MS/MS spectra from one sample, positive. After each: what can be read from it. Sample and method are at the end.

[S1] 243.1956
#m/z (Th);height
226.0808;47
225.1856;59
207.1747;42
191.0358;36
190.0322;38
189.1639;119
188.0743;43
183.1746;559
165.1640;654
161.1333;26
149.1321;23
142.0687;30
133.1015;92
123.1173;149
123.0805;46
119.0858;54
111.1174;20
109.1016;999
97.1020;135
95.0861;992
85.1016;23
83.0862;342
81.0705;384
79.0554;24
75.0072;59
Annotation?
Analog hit: FA 12:1;O | [M+H]+ | delta +28.0313 | +C2H4. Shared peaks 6, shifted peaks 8. That gives C14H26O3 ([M+H]+). Likely change: C2H4 more (chain two carbons longer, or two methyls). Treat the relationship as a lead only. Observed at 7.7 min.
Annotated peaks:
- 79.0554 = C6H7+
- 81.0705 = C6H9+
- 83.0862 = C6H11+
- 85.1016 = C6H13+
- 95.0861 = C7H11+
- 97.1020 = C7H13+
- 109.1016 = C8H13+
- 111.1174 = C8H15+
- 119.0858 = C9H11+
- 123.0805 = C8H11O+
- 123.1173 = C9H15+
- 133.1015 = C10H13+
- 149.1321 = C11H17+
- 161.1333 = C12H17+
- 165.1640 = C12H21+
- 183.1746 = C12H23O+
- 189.1639 = C14H21+
- 207.1747 = C14H23O+
- 225.1856 = C14H25O2+

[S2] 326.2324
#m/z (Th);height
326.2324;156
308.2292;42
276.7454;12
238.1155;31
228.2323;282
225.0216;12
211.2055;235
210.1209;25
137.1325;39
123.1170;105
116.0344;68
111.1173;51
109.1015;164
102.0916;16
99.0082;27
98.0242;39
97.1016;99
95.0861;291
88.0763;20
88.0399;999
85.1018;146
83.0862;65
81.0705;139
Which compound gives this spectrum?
Ion formula C18H32NO4+; adduct and structure open. Likely class: Carboxylic acids and derivatives. Observed at 7.7 min.
Annotated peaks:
- 81.0705 = C6H9+
- 83.0862 = C6H11+
- 85.1018 = C6H13+
- 88.0399 = C3H6NO2+
- 95.0861 = C7H11+
- 97.1016 = C7H13+
- 109.1015 = C8H13+
- 111.1173 = C8H15+
- 116.0344 = C4H6NO3+
- 123.1170 = C9H15+
- 211.2055 = C14H27O+
- 228.2323 = C14H30NO+
- 326.2324 = C18H32NO4+ (precursor)

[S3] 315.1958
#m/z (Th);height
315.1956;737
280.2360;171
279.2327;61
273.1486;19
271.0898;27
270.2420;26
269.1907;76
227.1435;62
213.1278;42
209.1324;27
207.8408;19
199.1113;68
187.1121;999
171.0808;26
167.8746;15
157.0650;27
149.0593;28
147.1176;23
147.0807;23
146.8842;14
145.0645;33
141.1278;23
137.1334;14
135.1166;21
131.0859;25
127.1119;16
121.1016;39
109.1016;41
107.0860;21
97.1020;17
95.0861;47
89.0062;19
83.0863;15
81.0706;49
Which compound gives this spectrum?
[M+H]+ of C20H26O3. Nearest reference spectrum 1,4a-dimethyl-9-oxo-7-propan-2-yl-3,4,10,10a-tetrahydro-2H-phenanthrene-1-carboxylic acid, O=C(O)C1(C)CCCC2(C)c3ccc(C(C)C)cc3C(=O)CC12; the fit is partial, so an isomer is as likely. Class: Lipids and lipid-like molecules > Prenol lipids. Observed at 7.8 min.
Annotated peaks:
- 131.0859 = C10H11+
- 145.0645 = C10H9O+
- 147.0807 = C10H11O+
- 171.0808 = C12H11O+
- 187.1121 = C13H15O+
- 209.1324 = C16H17+
- 213.1278 = C15H17O+
- 227.1435 = C16H19O+
- 269.1907 = C19H25O+
- 273.1486 = C17H21O3+
- 315.1956 = C20H27O3+ (precursor)

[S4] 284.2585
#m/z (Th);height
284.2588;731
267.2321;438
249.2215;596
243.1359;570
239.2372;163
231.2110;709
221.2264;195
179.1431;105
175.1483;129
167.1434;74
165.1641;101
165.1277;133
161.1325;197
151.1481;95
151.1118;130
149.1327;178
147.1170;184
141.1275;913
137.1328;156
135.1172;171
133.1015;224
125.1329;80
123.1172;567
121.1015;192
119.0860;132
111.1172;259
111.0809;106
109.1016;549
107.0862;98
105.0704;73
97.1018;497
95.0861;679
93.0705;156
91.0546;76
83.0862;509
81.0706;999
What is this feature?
Ion formula C17H34NO2+; adduct and structure open. Observed at 7.8 min.
Annotated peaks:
- 81.0706 = C6H9+
- 83.0862 = C6H11+
- 91.0546 = C7H7+
- 93.0705 = C7H9+
- 95.0861 = C7H11+
- 97.1018 = C7H13+
- 105.0704 = C8H9+
- 107.0862 = C8H11+
- 109.1016 = C8H13+
- 111.0809 = C7H11O+
- 111.1172 = C8H15+
- 119.0860 = C9H11+
- 121.1015 = C9H13+
- 123.1172 = C9H15+
- 125.1329 = C9H17+
- 133.1015 = C10H13+
- 135.1172 = C10H15+
- 137.1328 = C10H17+
- 141.1275 = C9H17O+
- 147.1170 = C11H15+
- 149.1327 = C11H17+
- 151.1118 = C10H15O+
- 151.1481 = C11H19+
- 165.1641 = C12H21+
- 167.1434 = C11H19O+
- 221.2264 = C16H29+
- 231.2110 = C17H27+
- 239.2372 = C16H31O+
- 249.2215 = C17H29O+
- 267.2321 = C17H31O2+
- 284.2588 = C17H34NO2+ (precursor)

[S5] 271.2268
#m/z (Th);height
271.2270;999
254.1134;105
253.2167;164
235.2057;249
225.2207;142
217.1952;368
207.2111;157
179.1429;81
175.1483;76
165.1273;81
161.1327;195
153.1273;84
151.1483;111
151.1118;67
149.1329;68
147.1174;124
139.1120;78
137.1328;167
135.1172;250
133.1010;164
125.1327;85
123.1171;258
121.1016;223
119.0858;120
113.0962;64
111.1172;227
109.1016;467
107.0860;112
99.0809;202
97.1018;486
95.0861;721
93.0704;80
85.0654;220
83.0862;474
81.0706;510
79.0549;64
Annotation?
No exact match. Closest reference: 12-Hydroxy lauric acid, O=C(O)CCCCCCCCCCCO ([M+H]+ 217.1798), shifted by +54.0470 (+C4H6). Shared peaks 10, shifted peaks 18. Formula C16H30O3, [M+H]+. The scaffold is a hypothesis. Observed at 7.8 min.
Annotated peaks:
- 79.0549 = C6H7+
- 81.0706 = C6H9+
- 83.0862 = C6H11+
- 85.0654 = C5H9O+
- 93.0704 = C7H9+
- 95.0861 = C7H11+
- 97.1018 = C7H13+
- 99.0809 = C6H11O+
- 107.0860 = C8H11+
- 109.1016 = C8H13+
- 111.1172 = C8H15+
- 113.0962 = C7H13O+
- 121.1016 = C9H13+
- 123.1171 = C9H15+
- 125.1327 = C9H17+
- 133.1010 = C10H13+
- 135.1172 = C10H15+
- 137.1328 = C10H17+
- 139.1120 = C9H15O+
- 147.1174 = C11H15+
- 149.1329 = C11H17+
- 151.1483 = C11H19+
- 153.1273 = C10H17O+
- 175.1483 = C13H19+
- 217.1952 = C16H25+
- 235.2057 = C16H27O+
- 253.2167 = C16H29O2+
- 271.2270 = C16H31O3+ (precursor)

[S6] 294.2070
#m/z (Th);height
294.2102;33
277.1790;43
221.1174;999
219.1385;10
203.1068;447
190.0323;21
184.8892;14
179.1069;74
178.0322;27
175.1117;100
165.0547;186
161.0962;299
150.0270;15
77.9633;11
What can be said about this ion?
Ion formula C17H28NO3+; adduct and structure open. Likely class: Benzene and substituted derivatives. Observed at 7.9 min.
Annotated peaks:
- 161.0962 = C11H13O+
- 165.0547 = C9H9O3+
- 175.1117 = C12H15O+
- 179.1069 = C11H15O2+
- 221.1174 = C13H17O3+
- 294.2102 = C17H28NO3+ (precursor)

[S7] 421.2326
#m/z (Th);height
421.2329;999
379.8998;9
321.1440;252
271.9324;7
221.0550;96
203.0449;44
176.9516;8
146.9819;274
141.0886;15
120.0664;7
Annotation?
Ion C18H39NaO7P+, likely [M+Na]+ of C18H39O7P; structure open. Likely class: Organic phosphoric acids and derivatives. Observed at 7.9 min.
Annotated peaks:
- 141.0886 = C6H14NaO2+
- 146.9819 = C2H5NaO4P+
- 203.0449 = C6H13NaO4P+
- 221.0550 = C6H15NaO5P+
- 321.1440 = C12H27NaO6P+
- 421.2329 = C18H39NaO7P+ (precursor)
Ranked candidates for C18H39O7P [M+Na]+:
- Tri(butoxyethyl)phosphate, CCCCOCCOP(=O)(OCCOCCCC)OCCOCCCC: 17%
- none of these: 83%

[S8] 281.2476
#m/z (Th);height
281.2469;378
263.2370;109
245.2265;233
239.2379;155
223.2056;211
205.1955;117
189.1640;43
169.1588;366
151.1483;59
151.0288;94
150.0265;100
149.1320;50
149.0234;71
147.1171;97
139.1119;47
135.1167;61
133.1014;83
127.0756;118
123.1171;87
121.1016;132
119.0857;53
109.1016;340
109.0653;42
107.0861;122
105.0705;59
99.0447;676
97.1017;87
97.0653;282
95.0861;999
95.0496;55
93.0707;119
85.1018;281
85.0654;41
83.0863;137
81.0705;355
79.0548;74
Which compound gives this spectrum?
Ion formula C18H33O2+; adduct and structure open. Likely class: Fatty Acyls. Observed at 8.0 min.
Annotated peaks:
- 79.0548 = C6H7+
- 81.0705 = C6H9+
- 83.0863 = C6H11+
- 85.0654 = C5H9O+
- 85.1018 = C6H13+
- 93.0707 = C7H9+
- 95.0496 = C6H7O+
- 95.0861 = C7H11+
- 97.0653 = C6H9O+
- 97.1017 = C7H13+
- 99.0447 = C5H7O2+
- 105.0705 = C8H9+
- 107.0861 = C8H11+
- 109.0653 = C7H9O+
- 109.1016 = C8H13+
- 119.0857 = C9H11+
- 121.1016 = C9H13+
- 123.1171 = C9H15+
- 127.0756 = C7H11O2+
- 133.1014 = C10H13+
- 135.1167 = C10H15+
- 139.1119 = C9H15O+
- 147.1171 = C11H15+
- 149.1320 = C11H17+
- 151.1483 = C11H19+
- 169.1588 = C11H21O+
- 205.1955 = C15H25+
- 223.2056 = C15H27O+
- 239.2379 = C16H31O+
- 245.2265 = C18H29+
- 263.2370 = C18H31O+
- 281.2469 = C18H33O2+ (precursor)

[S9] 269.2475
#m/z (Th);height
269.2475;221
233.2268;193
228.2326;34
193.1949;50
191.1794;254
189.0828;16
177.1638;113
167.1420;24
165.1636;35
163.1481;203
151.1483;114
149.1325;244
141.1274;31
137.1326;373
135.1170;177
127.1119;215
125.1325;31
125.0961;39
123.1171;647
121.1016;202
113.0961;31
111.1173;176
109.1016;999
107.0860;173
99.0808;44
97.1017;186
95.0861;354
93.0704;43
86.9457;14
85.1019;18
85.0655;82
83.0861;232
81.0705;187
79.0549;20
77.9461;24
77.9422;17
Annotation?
Ion C17H33O2+, likely [M+H]+ of C17H32O2; structure open. Observed at 8.0 min.
Annotated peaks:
- 81.0705 = C6H9+
- 83.0861 = C6H11+
- 85.0655 = C5H9O+
- 93.0704 = C7H9+
- 95.0861 = C7H11+
- 97.1017 = C7H13+
- 99.0808 = C6H11O+
- 107.0860 = C8H11+
- 109.1016 = C8H13+
- 111.1173 = C8H15+
- 121.1016 = C9H13+
- 123.1171 = C9H15+
- 127.1119 = C8H15O+
- 135.1170 = C10H15+
- 137.1326 = C10H17+
- 151.1483 = C11H19+
- 191.1794 = C14H23+
- 193.1949 = C14H25+
- 233.2268 = C17H29+
- 269.2475 = C17H33O2+ (precursor)

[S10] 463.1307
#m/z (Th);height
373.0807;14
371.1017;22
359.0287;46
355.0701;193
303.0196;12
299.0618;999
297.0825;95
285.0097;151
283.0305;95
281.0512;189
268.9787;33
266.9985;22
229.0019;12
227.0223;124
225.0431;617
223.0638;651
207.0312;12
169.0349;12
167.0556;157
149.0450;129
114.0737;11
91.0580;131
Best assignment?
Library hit: CC1CN(c2ccc(OC(F)(F)F)cc2)CC(C)N1S(=O)(=O)c1cccc2c1CC(C(=O)O)C2; C23H25F3N2O5S; [M+H-2H2O]+. Stereochemistry is not determined. Observed at 8.2 min.
Annotated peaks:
- 91.0580 = C4H11S+
- 207.0312 = C5H10F3O3S+
- 281.0512 = C16H11NO2S+•
- 297.0825 = C20H10FN2+
- 299.0618 = C16H13NO3S+•
- 303.0196 = C15H6F3N2S+
- 355.0701 = C19H10F3N2O2+
- 373.0807 = C19H12F3N2O3+

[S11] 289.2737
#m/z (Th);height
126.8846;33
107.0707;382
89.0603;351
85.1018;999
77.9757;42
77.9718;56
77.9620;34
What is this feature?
Ion C17H37O3+, likely [M+H]+ of C17H36O3; structure open. Observed at 8.2 min.
Annotated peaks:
- 85.1018 = C6H13+
- 107.0707 = C4H11O3+

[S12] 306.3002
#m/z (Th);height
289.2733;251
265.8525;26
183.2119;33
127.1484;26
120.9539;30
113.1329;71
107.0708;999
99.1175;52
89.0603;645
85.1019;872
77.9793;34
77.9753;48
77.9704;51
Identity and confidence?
Ion C17H40NO3+, likely [M+NH4]+ of C17H36O3; structure open. Likely class: Organooxygen compounds. Observed at 8.3 min.
Annotated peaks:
- 85.1019 = C6H13+
- 99.1175 = C7H15+
- 107.0708 = C4H11O3+
- 113.1329 = C8H17+
Ranked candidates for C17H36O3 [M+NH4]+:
- 2-(2-tridecoxyethoxy)ethanol, CCCCCCCCCCCCCOCCOCCO: 16%
- 2-[2-(11-methyldodecoxy)ethoxy]ethanol, CC(C)CCCCCCCCCCOCCOCCO: 8%
- CCC(C)CCCCCCCCCOCCOCCO (in silico): 3%
- none of these: 73%

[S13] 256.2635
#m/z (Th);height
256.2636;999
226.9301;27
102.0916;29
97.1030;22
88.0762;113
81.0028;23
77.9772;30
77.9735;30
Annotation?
Ion C16H34NO+, likely [M+H]+ of C16H33NO; structure open. Observed at 8.5 min.
Annotated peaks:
- 88.0762 = C4H10NO+
- 102.0916 = C5H12NO+
- 256.2636 = C16H34NO+ (precursor)
Ranked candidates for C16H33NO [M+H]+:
- Palmitamide, CCCCCCCCCCCCCCCC(N)=O: 34%
- 4-Dodecylmorpholine, CCCCCCCCCCCCN1CCOCC1: 3%
- none of these: 63%

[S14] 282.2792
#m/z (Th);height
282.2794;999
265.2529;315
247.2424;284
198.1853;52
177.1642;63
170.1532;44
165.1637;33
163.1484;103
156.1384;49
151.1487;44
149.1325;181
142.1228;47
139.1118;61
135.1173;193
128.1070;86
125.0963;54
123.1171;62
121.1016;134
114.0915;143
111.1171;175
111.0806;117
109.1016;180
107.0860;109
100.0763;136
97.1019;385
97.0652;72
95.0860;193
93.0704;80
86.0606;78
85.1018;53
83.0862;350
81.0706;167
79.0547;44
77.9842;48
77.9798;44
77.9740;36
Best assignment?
[M+H]+ of FA 18:1 amide, C18H35NO; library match, given at the level the spectrum supports. (fatty acid amide). Observed at 8.6 min.
Annotated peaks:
- 81.0706 = C6H9+
- 83.0862 = C6H11+
- 85.1018 = C6H13+
- 86.0606 = C4H8NO+
- 93.0704 = C7H9+
- 95.0860 = C7H11+
- 97.0652 = C6H9O+
- 97.1019 = C7H13+
- 100.0763 = C5H10NO+
- 107.0860 = C8H11+
- 109.1016 = C8H13+
- 111.0806 = C7H11O+
- 111.1171 = C8H15+
- 114.0915 = C6H12NO+
- 121.1016 = C9H13+
- 123.1171 = C9H15+
- 125.0963 = C8H13O+
- 128.1070 = C7H14NO+
- 135.1173 = C10H15+
- 139.1118 = C9H15O+
- 142.1228 = C8H16NO+
- 149.1325 = C11H17+
- 151.1487 = C11H19+
- 156.1384 = C9H18NO+
- 165.1637 = C12H21+
- 198.1853 = C12H24NO+
- 247.2424 = C18H31+
- 265.2529 = C18H33O+
- 282.2794 = C18H36NO+ (precursor)

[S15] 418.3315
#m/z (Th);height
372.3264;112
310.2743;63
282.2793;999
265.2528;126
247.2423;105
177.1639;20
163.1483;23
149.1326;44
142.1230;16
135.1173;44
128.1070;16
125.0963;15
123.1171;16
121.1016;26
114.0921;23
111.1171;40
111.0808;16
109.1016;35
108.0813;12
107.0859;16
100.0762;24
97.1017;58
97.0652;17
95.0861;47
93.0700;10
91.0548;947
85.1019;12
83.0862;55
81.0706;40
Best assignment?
Ion formula C26H44NO3+; adduct and structure open. Observed at 8.6 min.
Annotated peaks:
- 83.0862 = C6H11+
- 91.0548 = C7H7+
- 95.0861 = C7H11+
- 97.1017 = C7H13+
- 135.1173 = C10H15+
- 149.1326 = C11H17+
- 247.2423 = C18H31+
- 265.2528 = C18H33O+
- 282.2793 = C18H36NO+
- 310.2743 = C19H36NO2+
- 372.3264 = C25H42NO+

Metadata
Organism: Escherichia coli
Instrument: Q Exactive
Treatment: domoic acid
Method: with iron addition
Material: culture extract
Strain: Nissle
Data set: 01212021 Chelomics-versus-native-metabolomics benchmarking data
Tags: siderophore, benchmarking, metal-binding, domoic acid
